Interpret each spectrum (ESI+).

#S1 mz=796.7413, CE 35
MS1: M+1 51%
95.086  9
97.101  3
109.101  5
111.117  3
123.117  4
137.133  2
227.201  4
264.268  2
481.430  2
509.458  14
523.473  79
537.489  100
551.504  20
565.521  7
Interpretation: Level 3: TG 46:0 | C49H94O6 | [M+NH4]+. Sum composition; the individual chains are not resolved. Retention time: 735 s.
Assigned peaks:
  m/z 95.086 C7H11+
  m/z 109.101 C8H13+
  m/z 123.117 C9H15+
  m/z 509.458 C32H61O4+
  m/z 523.473 C33H63O4+
  m/z 537.489 C34H65O4+
  m/z 551.504 C35H67O4+
  m/z 565.521 C36H69O4+

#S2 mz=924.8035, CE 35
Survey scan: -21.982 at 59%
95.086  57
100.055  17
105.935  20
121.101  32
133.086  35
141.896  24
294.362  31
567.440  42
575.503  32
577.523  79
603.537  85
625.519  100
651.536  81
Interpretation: The ion is C59H106NO6+. Class: Glycerolipids. Confidence 1.00. Retention time: 735 s.
Assigned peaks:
  m/z 95.086 C7H11+
  m/z 121.101 C9H13+
  m/z 567.440 C37H59O4+
  m/z 575.503 C37H67O4+
  m/z 577.523 C40H67NO+•
  m/z 603.537 C39H71O4+
  m/z 625.519 C41H69O4+
  m/z 651.536 C43H71O4+

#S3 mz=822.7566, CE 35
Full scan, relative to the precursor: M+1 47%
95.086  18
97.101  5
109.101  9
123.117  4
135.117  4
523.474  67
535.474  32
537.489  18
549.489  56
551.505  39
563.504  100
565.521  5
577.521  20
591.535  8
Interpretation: Level 3: TG 48:1 | C51H96O6 | [M+NH4]+. Retention time: 737 s.
Assigned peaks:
  m/z 95.086 C7H11+
  m/z 97.101 C7H13+
  m/z 109.101 C8H13+
  m/z 123.117 C9H15+
  m/z 135.117 C10H15+
  m/z 523.474 C33H63O4+
  m/z 535.474 C34H63O4+
  m/z 537.489 C34H65O4+
  m/z 549.489 C35H65O4+
  m/z 551.505 C35H67O4+
  m/z 563.504 C36H67O4+
  m/z 565.521 C36H69O4+
  m/z 577.521 C37H69O4+
  m/z 591.535 C38H71O4+

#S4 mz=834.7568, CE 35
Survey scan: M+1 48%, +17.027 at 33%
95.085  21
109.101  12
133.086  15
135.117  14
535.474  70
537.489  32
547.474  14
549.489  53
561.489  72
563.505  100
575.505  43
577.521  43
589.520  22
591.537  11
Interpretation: triacylglycerol; TG 49:2; C52H96O6; [M+NH4]+. Retention time: 737 s.
Assigned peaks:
  m/z 95.085 C7H11+
  m/z 109.101 C8H13+
  m/z 135.117 C10H15+
  m/z 535.474 C34H63O4+
  m/z 537.489 C34H65O4+
  m/z 547.474 C35H63O4+
  m/z 549.489 C35H65O4+
  m/z 561.489 C36H65O4+
  m/z 563.505 C36H67O4+
  m/z 575.505 C37H67O4+
  m/z 577.521 C37H69O4+
  m/z 589.520 C38H69O4+
  m/z 591.537 C38H71O4+

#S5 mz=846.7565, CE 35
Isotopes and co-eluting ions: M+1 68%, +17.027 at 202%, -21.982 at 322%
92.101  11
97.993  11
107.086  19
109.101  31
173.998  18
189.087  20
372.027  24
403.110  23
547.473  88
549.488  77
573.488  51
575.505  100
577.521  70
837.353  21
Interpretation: Ion C53H100NO6+, likely [M+NH4]+ of C53H96O6; structure open. Class: Glycerolipids. Confidence 1.00. Retention time: 737 s.
Assigned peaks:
  m/z 107.086 C8H11+
  m/z 109.101 C8H13+
  m/z 547.473 C35H63O4+
  m/z 549.488 C35H65O4+
  m/z 573.488 C37H65O4+
  m/z 575.505 C37H67O4+
  m/z 577.521 C37H69O4+

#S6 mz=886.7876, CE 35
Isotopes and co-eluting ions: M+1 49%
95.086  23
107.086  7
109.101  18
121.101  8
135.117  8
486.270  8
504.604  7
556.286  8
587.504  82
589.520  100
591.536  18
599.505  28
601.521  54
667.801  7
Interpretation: Level 3: TG 53:4 | C56H100O6 | [M+NH4]+. Retention time: 737 s.
Assigned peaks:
  m/z 95.086 C7H11+
  m/z 107.086 C8H11+
  m/z 109.101 C8H13+
  m/z 121.101 C9H13+
  m/z 135.117 C10H15+
  m/z 587.504 C38H67O4+
  m/z 589.520 C38H69O4+
  m/z 591.536 C38H71O4+
  m/z 599.505 C39H67O4+
  m/z 601.521 C39H69O4+

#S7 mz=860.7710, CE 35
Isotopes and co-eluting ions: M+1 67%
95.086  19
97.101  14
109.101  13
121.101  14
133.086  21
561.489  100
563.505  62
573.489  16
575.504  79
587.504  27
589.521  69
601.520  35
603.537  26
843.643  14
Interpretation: [M+NH4]+ of TG 51:3, C54H98O6 (rule-based lipid annotation). Retention time: 739 s.
Assigned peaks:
  m/z 95.086 C7H11+
  m/z 97.101 C7H13+
  m/z 109.101 C8H13+
  m/z 121.101 C9H13+
  m/z 561.489 C36H65O4+
  m/z 563.505 C36H67O4+
  m/z 573.489 C37H65O4+
  m/z 575.504 C37H67O4+
  m/z 587.504 C38H67O4+
  m/z 589.521 C38H69O4+
  m/z 601.520 C39H69O4+
  m/z 603.537 C39H71O4+

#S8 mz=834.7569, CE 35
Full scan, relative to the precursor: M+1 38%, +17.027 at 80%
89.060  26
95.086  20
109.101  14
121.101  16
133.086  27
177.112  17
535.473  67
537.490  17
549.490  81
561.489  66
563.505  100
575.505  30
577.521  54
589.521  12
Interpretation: Lipid: TG 49:2 (C52H96O6, [M+NH4]+). Only the total of carbons and double bonds is known. Retention time: 740 s.
Assigned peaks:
  m/z 95.086 C7H11+
  m/z 109.101 C8H13+
  m/z 121.101 C9H13+
  m/z 535.473 C34H63O4+
  m/z 537.490 C34H65O4+
  m/z 549.490 C35H65O4+
  m/z 561.489 C36H65O4+
  m/z 563.505 C36H67O4+
  m/z 575.505 C37H67O4+
  m/z 577.521 C37H69O4+
  m/z 589.521 C38H69O4+

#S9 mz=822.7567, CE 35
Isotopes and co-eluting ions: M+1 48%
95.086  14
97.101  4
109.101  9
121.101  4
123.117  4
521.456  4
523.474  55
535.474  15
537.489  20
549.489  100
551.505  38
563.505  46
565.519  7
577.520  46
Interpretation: triacylglycerol; TG 48:1; C51H96O6; [M+NH4]+. Retention time: 740 s.
Assigned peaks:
  m/z 95.086 C7H11+
  m/z 97.101 C7H13+
  m/z 109.101 C8H13+
  m/z 121.101 C9H13+
  m/z 123.117 C9H15+
  m/z 523.474 C33H63O4+
  m/z 535.474 C34H63O4+
  m/z 537.489 C34H65O4+
  m/z 549.489 C35H65O4+
  m/z 551.505 C35H67O4+
  m/z 563.505 C36H67O4+
  m/z 565.519 C36H69O4+
  m/z 577.520 C37H69O4+

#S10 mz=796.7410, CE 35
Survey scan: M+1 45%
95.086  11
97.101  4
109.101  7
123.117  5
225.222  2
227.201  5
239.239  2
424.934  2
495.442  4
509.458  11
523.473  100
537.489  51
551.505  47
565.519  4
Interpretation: triacylglycerol; TG 46:0; C49H94O6; [M+NH4]+. Retention time: 740 s.
Assigned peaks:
  m/z 95.086 C7H11+
  m/z 109.101 C8H13+
  m/z 123.117 C9H15+
  m/z 227.201 C14H27O2+
  m/z 495.442 C31H59O4+
  m/z 509.458 C32H61O4+
  m/z 523.473 C33H63O4+
  m/z 537.489 C34H65O4+
  m/z 551.505 C35H67O4+
  m/z 565.519 C36H69O4+

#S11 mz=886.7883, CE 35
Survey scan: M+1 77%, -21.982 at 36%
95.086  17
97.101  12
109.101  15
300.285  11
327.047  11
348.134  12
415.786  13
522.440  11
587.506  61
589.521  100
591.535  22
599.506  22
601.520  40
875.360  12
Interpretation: [M+NH4]+ of TG 53:4, C56H100O6 (rule-based lipid annotation). Sum composition; the individual chains are not resolved. Retention time: 741 s.
Assigned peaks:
  m/z 95.086 C7H11+
  m/z 97.101 C7H13+
  m/z 109.101 C8H13+
  m/z 587.506 C38H67O4+
  m/z 589.521 C38H69O4+
  m/z 591.535 C38H71O4+
  m/z 599.506 C39H67O4+
  m/z 601.520 C39H69O4+

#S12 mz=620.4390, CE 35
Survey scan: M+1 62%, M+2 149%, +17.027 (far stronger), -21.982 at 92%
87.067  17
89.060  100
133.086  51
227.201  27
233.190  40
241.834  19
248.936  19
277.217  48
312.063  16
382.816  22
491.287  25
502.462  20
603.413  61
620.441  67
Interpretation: Ion C32H62NO10+, likely [M+NH4]+ of C32H58O10; structure open. Confidence 0.93. Retention time: 741 s.
Ranked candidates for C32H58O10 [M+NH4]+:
  Igepal CA, CC(C)(C)CC(C)(C)c1ccc(OCCOCCOCCOCCOCCOCCOCCOCCOCCO)cc1 (0.29)
  CCCCCCCCc1ccc(OCCOCCOCCOCCOCCOCCOCCOCCOCCO)cc1 (0.17)
  CCCCCCCCc1ccccc1OCCOCCOCCOCCOCCOCCOCCOCCOCCO (0.03)
  none of these (0.51)
Assigned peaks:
  m/z 89.060 C4H9O2+
  m/z 227.201 C14H27O2+
  m/z 233.190 C16H25O+
  m/z 277.217 C18H29O2+
  m/z 491.287 C24H43O10+ (C8H19N lost)
  m/z 620.441 C32H62NO10+ (precursor)

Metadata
Sample origin: Homo sapiens
MS platform: Obitrap ID-X Tribrid
Clinical group: deceased body donor
Time: 219 days post-mortem
Method: reversed-phase C18, positive ESI, lipidomics
Decomposition stage: Skeletonised
Material: tibial bone
Title: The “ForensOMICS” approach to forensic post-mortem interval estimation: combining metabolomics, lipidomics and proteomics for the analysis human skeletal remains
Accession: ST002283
